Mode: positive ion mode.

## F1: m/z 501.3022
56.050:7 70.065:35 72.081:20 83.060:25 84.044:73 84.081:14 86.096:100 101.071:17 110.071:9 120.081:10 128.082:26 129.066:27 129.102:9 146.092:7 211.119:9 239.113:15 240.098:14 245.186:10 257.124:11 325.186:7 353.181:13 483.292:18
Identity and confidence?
Likely formula C22H40N6O7 ([M+H]+, ion C22H41N6O7+). Class: Polypeptides. Observed at 2.3 min.
Fragment ions: 56.050 C3H6N+; 70.065 C4H8N+; 72.081 C4H10N+; 83.060 C4H7N2+; 84.044 C4H6NO+; 84.081 C5H10N+; 86.096 C5H12N+; 101.071 C4H9N2O+; 110.071 C5H8N3+; 120.081 C8H10N+; 128.082 C5H10N3O+; 129.066 C5H9N2O2+; 129.102 C6H13N2O+; 146.092 C5H12N3O2+; 211.119 C9H15N4O2+; 239.113 C10H15N4O3+; 240.098 C10H14N3O4+; 245.186 C12H25N2O3+; 257.124 C10H17N4O4+; 325.186 C15H25N4O4+; 353.181 C16H25N4O5+; 483.292 C22H39N6O6+

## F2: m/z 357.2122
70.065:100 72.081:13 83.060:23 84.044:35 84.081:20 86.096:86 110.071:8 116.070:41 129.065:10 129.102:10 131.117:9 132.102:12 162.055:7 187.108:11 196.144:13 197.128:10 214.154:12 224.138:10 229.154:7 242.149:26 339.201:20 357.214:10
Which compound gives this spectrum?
Likely formula C16H28N4O5 ([M+H]+, ion C16H29N4O5+). Class: Carboxylic acids and derivatives. Observed at 2.0 min.
Possible structures for C16H28N4O5 [M+H]+ (probability): Gln-Ile-Pro, CCC(C)C(NC(=O)C(N)CCC(N)=O)C(=O)N1CCCC1C(=O)O (11%); Gln-Leu-Pro, CC(C)CC(NC(=O)C(N)CCC(N)=O)C(=O)N1CCCC1C(=O)O (8%); none of these (81%)
Fragment ions: 70.065 C4H8N+; 72.081 C4H10N+; 83.060 C4H7N2+; 84.044 C4H6NO+; 84.081 C5H10N+; 86.096 C5H12N+; 110.071 C5H8N3+; 116.070 C5H10NO2+; 129.065 C5H9N2O2+; 129.102 C6H13N2O+; 131.117 C6H15N2O+; 132.102 C6H14NO2+; 162.055 C9H8NO2+; 187.108 C8H15N2O3+; 196.144 C10H18N3O+; 197.128 C10H17N2O2+; 214.154 C10H20N3O2+; 224.138 C11H18N3O2+; 229.154 C11H21N2O3+; 242.149 C11H20N3O3+; 339.201 C16H27N4O4+; 357.214 C16H29N4O5+ (precursor)

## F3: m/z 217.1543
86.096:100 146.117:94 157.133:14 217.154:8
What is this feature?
Likely formula C10H20N2O3 ([M+H]+, ion C10H21N2O3+). Class: Carboxylic acids and derivatives. Observed at 2.2 min.
Fragment ions: 86.096 C5H12N+; 146.117 C7H16NO2+; 157.133 C8H17N2O+; 217.154 C10H21N2O3+ (precursor)

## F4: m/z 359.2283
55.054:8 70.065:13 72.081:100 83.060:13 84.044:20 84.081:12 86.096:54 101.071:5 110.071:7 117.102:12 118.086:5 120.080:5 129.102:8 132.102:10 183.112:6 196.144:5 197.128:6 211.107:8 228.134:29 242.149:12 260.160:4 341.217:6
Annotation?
Composition C16H31N4O5+; not identified further. Observed at 2.2 min.
Fragment ions: 55.054 C4H7+; 70.065 C4H8N+; 72.081 C4H10N+; 83.060 C4H7N2+; 84.044 C4H6NO+; 84.081 C5H10N+; 86.096 C5H12N+; 101.071 C4H9N2O+; 110.071 C5H8N3+; 117.102 C5H13N2O+; 118.086 C5H12NO2+; 120.080 C8H10N+; 129.102 C6H13N2O+; 132.102 C6H14NO2+; 183.112 C9H15N2O2+; 196.144 C10H18N3O+; 197.128 C10H17N2O2+; 211.107 C10H15N2O3+; 228.134 C10H18N3O3+; 242.149 C11H20N3O3+; 260.160 C11H22N3O4+; 341.217 C16H29N4O4+

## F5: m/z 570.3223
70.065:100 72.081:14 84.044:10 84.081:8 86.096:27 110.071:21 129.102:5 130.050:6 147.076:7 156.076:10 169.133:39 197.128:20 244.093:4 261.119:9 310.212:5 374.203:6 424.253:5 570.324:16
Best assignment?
Likely formula C25H43N7O8 ([M+H]+, ion C25H44N7O8+). Class: Polypeptides. Observed at 2.1 min.
Possible structures for C25H43N7O8 [M+H]+ (probability): CCC(C)C(NC(=O)C(NC(=O)C1CCCN1)C(C)C)C(=O)NC(CC(N)=O)C(=O)NC(CCC(N)=O)C(=O)O (in silico) (16%); none of these (84%)
Fragment ions: 70.065 C4H8N+; 72.081 C4H10N+; 84.044 C4H6NO+; 84.081 C5H10N+; 86.096 C5H12N+; 110.071 C5H8N3+; 129.102 C6H13N2O+; 130.050 C5H8NO3+; 147.076 C5H11N2O3+; 156.076 C6H10N3O2+; 169.133 C9H17N2O+; 197.128 C10H17N2O2+; 261.119 C9H17N4O5+; 310.212 C16H28N3O3+; 374.203 C15H28N5O6+; 424.253 C20H34N5O5+; 570.324 C25H44N7O8+ (precursor)

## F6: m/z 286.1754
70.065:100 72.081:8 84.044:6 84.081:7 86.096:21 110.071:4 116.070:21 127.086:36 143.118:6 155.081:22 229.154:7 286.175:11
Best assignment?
Likely formula C13H23N3O4 ([M+H]+, ion C13H24N3O4+). Observed at 2.0 min.
Possible structures for C13H23N3O4 [M+H]+ (probability): Gly-Pro-Ile, CCC(C)C(NC(=O)C1CCCN1C(=O)CN)C(=O)O (16%); Gly-Pro-Leu, CC(C)CC(NC(=O)C1CCCN1C(=O)CN)C(=O)O (10%); none of these (74%)
Fragment ions: 70.065 C4H8N+; 72.081 C4H10N+; 84.044 C4H6NO+; 84.081 C5H10N+; 86.096 C5H12N+; 110.071 C5H8N3+; 116.070 C5H10NO2+; 127.086 C6H11N2O+; 143.118 C7H15N2O+; 155.081 C7H11N2O2+; 229.154 C11H21N2O3+; 286.175 C13H24N3O4+ (precursor)

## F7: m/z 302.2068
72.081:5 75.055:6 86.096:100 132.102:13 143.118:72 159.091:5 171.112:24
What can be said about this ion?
Likely formula C14H27N3O4 ([M+H]+, ion C14H28N3O4+). Observed at 2.3 min.
Possible structures for C14H27N3O4 [M+H]+ (probability): CC(C)CC(N)C(=O)NCC(=O)NC(CC(C)C)C(=O)O (13%); Leu-Gly-Ile, CCC(C)C(NC(=O)CNC(=O)C(N)CC(C)C)C(=O)O (8%); Ile-Gly-Leu, CCC(C)C(N)C(=O)NCC(=O)NC(CC(C)C)C(=O)O (7%); Ile-Gly-Ile, CCC(C)C(N)C(=O)NCC(=O)NC(C(=O)O)C(C)CC (5%); none of these (67%)
Fragment ions: 72.081 C4H10N+; 75.055 C2H7N2O+; 86.096 C5H12N+; 132.102 C6H14NO2+; 143.118 C7H15N2O+; 159.091 C10H11N2+; 171.112 C8H15N2O2+

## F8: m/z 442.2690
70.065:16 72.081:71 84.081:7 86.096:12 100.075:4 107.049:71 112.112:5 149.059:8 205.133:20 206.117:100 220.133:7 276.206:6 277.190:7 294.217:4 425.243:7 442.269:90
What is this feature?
Likely formula C25H35N3O4 ([M+H]+, ion C25H36N3O4+). Class: Phenols. Observed at 2.3 min.
Possible structures for C25H35N3O4 [M+H]+ (probability): NCCCCN(CCCNC(=O)CCc1ccc(O)cc1)C(=O)CCc1ccc(O)cc1 (in silico) (17%); O=C(CCc1ccc(O)cc1)NCCCCNCCCNC(=O)CCc1ccc(O)cc1 (in silico) (3%); none of these (80%)
Fragment ions: 70.065 C4H8N+; 72.081 C4H10N+; 84.081 C5H10N+; 86.096 C5H12N+; 100.075 C5H10NO+; 107.049 C7H7O+; 112.112 C7H14N+; 149.059 C9H9O2+; 205.133 C12H17N2O+; 206.117 C12H16NO2+; 220.133 C13H18NO2+; 276.206 C16H26N3O+; 277.190 C16H25N2O2+; 294.217 C16H28N3O2+; 425.243 C25H33N2O4+; 442.269 C25H36N3O4+ (precursor)

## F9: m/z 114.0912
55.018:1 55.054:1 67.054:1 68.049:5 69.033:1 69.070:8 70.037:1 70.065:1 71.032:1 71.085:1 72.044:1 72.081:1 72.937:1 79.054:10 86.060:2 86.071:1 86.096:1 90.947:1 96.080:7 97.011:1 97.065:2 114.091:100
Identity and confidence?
Composition C6H12NO+; not identified further. Observed at 2.2 min.
Fragment ions: 55.018 C3H3O+; 55.054 C4H7+; 67.054 C5H7+; 68.049 C4H6N+; 69.033 C4H5O+; 69.070 C5H9+; 70.065 C4H8N+; 71.085 C5H11+; 72.044 C3H6NO+; 72.081 C4H10N+; 79.054 C6H7+; 86.060 C4H8NO+; 86.096 C5H12N+; 96.080 C6H10N+; 97.065 C6H9O+; 114.091 C6H12NO+ (precursor)

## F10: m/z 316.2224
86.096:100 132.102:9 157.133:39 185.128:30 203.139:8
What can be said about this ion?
Likely formula C15H29N3O4 ([M+H]+, ion C15H30N3O4+). Observed at 2.3 min.
Possible structures for C15H29N3O4 [M+H]+ (probability): Leu-Ala-Leu, CC(C)CC(N)C(=O)NC(C)C(=O)NC(CC(C)C)C(=O)O (13%); none of these (87%)
Fragment ions: 86.096 C5H12N+; 132.102 C6H14NO2+; 157.133 C8H17N2O+; 185.128 C9H17N2O2+; 203.139 C9H19N2O3+

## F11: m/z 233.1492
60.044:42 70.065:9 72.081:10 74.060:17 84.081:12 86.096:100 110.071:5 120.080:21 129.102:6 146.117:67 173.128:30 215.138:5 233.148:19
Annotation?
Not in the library, but it fragments like Ser-Ile (CCC(C)C(NC(=O)C(N)CO)C(=O)O) offset by +14.0157 = +CH2. Likely C10H20N2O4, observed as [M+H]+. Probably one more CH2 (methylated form or homolog); the site is not known. The scaffold is a hypothesis. Observed at 2.1 min.
Fragment ions: 60.044 C2H6NO+; 70.065 C4H8N+; 72.081 C4H10N+; 74.060 C3H8NO+; 84.081 C5H10N+; 86.096 C5H12N+; 146.117 C7H16NO2+; 173.128 C8H17N2O2+; 215.138 C10H19N2O3+; 233.148 C10H21N2O4+ (precursor)

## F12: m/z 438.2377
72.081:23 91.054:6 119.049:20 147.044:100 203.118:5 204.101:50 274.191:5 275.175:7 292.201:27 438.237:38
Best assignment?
Level 3: C25H31N3O4 | [M+H]+ | Dicoumaroyl Spermidine or isomer | O=C(C=Cc1ccc(O)cc1)NCCCCNCCCNC(=O)C=Cc1ccc(O)cc1. Compound class: Benzene and substituted derivatives. Observed at 2.3 min.
Fragment ions: 72.081 C4H10N+; 119.049 C8H7O+; 147.044 C9H7O2+; 203.118 C12H15N2O+; 204.101 C12H14NO2+; 274.191 C16H24N3O+; 275.175 C16H23N2O2+; 292.201 C16H26N3O2+; 438.237 C25H32N3O4+ (precursor)

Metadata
Source: Mus musculus
Instrument: Q Exactive
Preparation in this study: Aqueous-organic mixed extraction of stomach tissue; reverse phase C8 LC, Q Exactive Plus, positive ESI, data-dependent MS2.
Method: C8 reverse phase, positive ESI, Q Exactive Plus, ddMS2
Material: stomach tissue
Title: Mice GIMap Stomach Positive
Repository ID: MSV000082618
